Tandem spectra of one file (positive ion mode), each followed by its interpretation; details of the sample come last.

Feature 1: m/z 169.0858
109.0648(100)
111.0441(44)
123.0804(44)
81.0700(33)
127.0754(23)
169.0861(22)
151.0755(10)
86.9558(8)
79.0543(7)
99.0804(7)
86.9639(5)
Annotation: Fragments: 151.0755 C9H11O2+, 127.0754 C7H11O2+, 123.0804 C8H11O+, 111.0441 C6H7O2+, 109.0648 C7H9O+, 81.0700 C6H9+. Ion C9H13O3+, likely [M+H]+ of C9H12O3; structure open. Observed at 3.9 min.
Candidates for C9H12O3 [M+H]+, with the chance of each: 3-methyl-2-(3-oxobutyl)-2H-furan-5-one, CC(=O)CCC1OC(=O)C=C1C 0.27; 3,5-dimethyl-5-(2-oxopropyl)furan-2-one, CC(=O)CC1(C)C=C(C)C(=O)O1 0.14; CC(=O)CCC1=C(C)COC1=O (in silico) 0.05; none of these 0.54

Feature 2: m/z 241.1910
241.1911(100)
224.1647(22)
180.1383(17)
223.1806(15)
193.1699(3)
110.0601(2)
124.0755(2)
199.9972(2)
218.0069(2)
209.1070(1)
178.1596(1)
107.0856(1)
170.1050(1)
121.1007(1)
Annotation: Fragment formulas: 224.1647 C13H22NO2+, 223.1806 C13H23N2O+, 193.1699 C12H21N2+, 180.1383 C11H18NO+, 124.0755 C7H10NO+, 110.0601 C6H8NO+. Composition C13H25N2O2+; not identified further. Observed at 4.8 min.

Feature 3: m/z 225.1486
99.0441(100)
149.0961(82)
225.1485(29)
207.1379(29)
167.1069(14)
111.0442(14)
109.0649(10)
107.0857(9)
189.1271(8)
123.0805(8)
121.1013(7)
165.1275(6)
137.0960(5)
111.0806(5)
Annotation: Fragments: 207.1379 C13H19O2+, 149.0961 C10H13O+, 99.0441 C5H7O2+. Composition C13H21O3+; not identified further. Observed at 5.1 min.

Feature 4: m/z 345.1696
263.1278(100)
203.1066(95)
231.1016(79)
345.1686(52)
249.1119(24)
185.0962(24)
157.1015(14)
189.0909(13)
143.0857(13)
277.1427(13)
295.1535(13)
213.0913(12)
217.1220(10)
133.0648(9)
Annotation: Fragment formulas: 263.1278 C15H19O4+, 249.1119 C14H17O4+, 231.1016 C14H15O3+, 203.1066 C13H15O2+. Composition C20H25O5+; not identified further. Observed at 7.4 min.

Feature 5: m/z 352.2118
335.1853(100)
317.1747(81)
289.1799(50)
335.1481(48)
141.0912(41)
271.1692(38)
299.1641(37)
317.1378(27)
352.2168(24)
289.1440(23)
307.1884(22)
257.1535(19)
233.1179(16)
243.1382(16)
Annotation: Peaks explained: 335.1853 C19H27O5+, 317.1747 C19H25O4+. Ion C19H30NO5+, likely [M+NH4]+ of C19H26O5; structure open. Observed at 7.4 min.

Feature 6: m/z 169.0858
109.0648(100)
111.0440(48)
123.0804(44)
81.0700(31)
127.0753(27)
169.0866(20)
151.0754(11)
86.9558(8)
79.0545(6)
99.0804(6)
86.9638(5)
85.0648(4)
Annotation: Composition C9H13O3+; not identified further. Observed at 3.8 min.
Candidates for C9H12O3 [M+H]+, with the chance of each: 3-methyl-2-(3-oxobutyl)-2H-furan-5-one, CC(=O)CCC1OC(=O)C=C1C 0.18; Epoxyoxophorone, CC1(C)CC(=O)C2OC2(C)C1=O 0.04; 2-(3-oxobutyl)cyclopentane-1,3-dione, CC(=O)CCC1C(=O)CCC1=O 0.03; CC(=O)CCC1=C(C)COC1=O (in silico) 0.03; none of these 0.72

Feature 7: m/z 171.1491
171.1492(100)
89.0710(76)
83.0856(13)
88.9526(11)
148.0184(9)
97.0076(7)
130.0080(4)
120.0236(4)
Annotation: Fragment formulas: 89.0710 C3H9N2O+, 83.0856 C6H11+. Ion C9H19N2O+, likely [M+H]+ of C9H18N2O; structure open. Observed at 5.6 min.
Candidates for C9H18N2O [M+H]+, with the chance of each: 2-amino-N-cyclohexylpropanamide, CC(N)C(=O)NC1CCCCC1 0.08; 2-(methylamino)-N-(1-methylcyclopentyl)acetamide, CNCC(=O)NC1(C)CCCC1 0.04; 1-Cyclohexyl-3-ethylurea, CCNC(=O)NC1CCCCC1 0.04; none of these 0.84

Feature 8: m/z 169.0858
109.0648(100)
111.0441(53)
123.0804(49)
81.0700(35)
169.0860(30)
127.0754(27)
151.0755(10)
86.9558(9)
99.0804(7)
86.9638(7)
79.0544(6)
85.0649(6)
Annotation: Ion C9H13O3+, likely [M+H]+ of C9H12O3; structure open. Observed at 3.7 min.
Candidates for C9H12O3 [M+H]+, with the chance of each: 3-methyl-2-(3-oxobutyl)-2H-furan-5-one, CC(=O)CCC1OC(=O)C=C1C 0.27; 3,5-dimethyl-5-(2-oxopropyl)furan-2-one, CC(=O)CC1(C)C=C(C)C(=O)O1 0.14; CC(=O)CCC1=C(C)COC1=O (in silico) 0.05; none of these 0.54

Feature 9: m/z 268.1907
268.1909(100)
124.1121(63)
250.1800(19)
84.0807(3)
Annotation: Ion C15H26NO3+, likely [M+H]+ of C15H25NO3; structure open. Observed at 3.7 min.

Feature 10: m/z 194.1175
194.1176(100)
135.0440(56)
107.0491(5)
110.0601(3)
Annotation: Composition C11H16NO2+; not identified further. Observed at 3.6 min.

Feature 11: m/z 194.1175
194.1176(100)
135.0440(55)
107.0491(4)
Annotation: Composition C11H16NO2+; not identified further. Observed at 4.6 min.

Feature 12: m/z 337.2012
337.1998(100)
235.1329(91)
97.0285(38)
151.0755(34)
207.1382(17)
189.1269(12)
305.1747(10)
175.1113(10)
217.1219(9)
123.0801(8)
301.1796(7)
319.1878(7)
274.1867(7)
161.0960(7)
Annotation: Composition C19H29O5+; not identified further. Observed at 7.3 min.

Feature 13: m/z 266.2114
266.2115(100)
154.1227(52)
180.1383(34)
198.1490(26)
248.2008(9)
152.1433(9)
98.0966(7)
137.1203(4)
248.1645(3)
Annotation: Fragments: 248.2008 C16H26NO+, 198.1490 C11H20NO2+, 180.1383 C11H18NO+, 154.1227 C9H16NO+. Composition C16H28NO2+; not identified further. Observed at 3.6 min.

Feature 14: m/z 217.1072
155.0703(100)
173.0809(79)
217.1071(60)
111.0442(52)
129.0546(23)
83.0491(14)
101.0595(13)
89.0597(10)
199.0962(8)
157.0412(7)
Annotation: Composition C10H17O5+; not identified further. Observed at 4.7 min.

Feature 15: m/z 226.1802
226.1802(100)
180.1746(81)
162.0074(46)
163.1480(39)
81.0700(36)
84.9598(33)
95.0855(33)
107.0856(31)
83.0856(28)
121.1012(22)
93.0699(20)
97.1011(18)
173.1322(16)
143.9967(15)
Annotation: Composition C13H24NO2+; not identified further. Observed at 7.4 min.
Candidates, with the chance of each: 13-amino-13-oxotridecanoic acid, NC(=O)CCCCCCCCCCCC(=O)O as [M+H-H2O]+ (in silico) 0.07; 12-cyanododecanoic acid, N#CCCCCCCCCCCCC(=O)O as [M+H]+ 0.04; none of these 0.89

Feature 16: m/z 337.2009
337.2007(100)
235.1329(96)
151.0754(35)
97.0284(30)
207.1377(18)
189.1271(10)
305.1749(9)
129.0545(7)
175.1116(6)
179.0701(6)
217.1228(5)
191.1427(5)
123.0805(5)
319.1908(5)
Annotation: Ion C19H29O5+, likely [M+H]+ of C19H28O5; structure open. Observed at 7.2 min.

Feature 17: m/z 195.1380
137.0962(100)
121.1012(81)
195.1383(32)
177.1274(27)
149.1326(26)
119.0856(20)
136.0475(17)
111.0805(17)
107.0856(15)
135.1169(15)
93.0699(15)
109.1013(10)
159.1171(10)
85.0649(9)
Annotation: Composition C12H19O2+; not identified further. Observed at 6.9 min.

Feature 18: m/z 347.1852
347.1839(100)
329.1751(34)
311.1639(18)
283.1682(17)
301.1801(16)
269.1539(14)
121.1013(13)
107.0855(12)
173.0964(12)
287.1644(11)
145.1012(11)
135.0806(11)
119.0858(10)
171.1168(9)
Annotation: Composition C20H27O5+; not identified further. Observed at 7.4 min.

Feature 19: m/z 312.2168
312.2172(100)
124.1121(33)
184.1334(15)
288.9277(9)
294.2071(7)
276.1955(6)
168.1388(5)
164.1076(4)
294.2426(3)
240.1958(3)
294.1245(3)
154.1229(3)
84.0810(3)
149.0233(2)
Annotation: Composition C17H30NO4+; not identified further. Observed at 4.4 min.

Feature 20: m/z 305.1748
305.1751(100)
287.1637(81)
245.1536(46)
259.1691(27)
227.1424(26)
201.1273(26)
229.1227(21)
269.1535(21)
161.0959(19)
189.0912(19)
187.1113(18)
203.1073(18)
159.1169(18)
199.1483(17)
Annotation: Peaks explained: 287.1637 C18H23O3+, 259.1691 C17H23O2+, 245.1536 C16H21O2+. Composition C18H25O4+; not identified further. Observed at 7.4 min.

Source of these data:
Source given for the study: environmental samples
MS platform: Q Exactive
Preparation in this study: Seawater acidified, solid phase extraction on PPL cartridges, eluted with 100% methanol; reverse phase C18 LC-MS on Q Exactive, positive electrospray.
Extract: solid phase extraction (PPL), methanol
Setting: oxycline
Material: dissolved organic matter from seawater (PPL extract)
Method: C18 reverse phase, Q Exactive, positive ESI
Data set: Lab ETNP 2017 and 2018
Tags: DOM, marine metabolomes
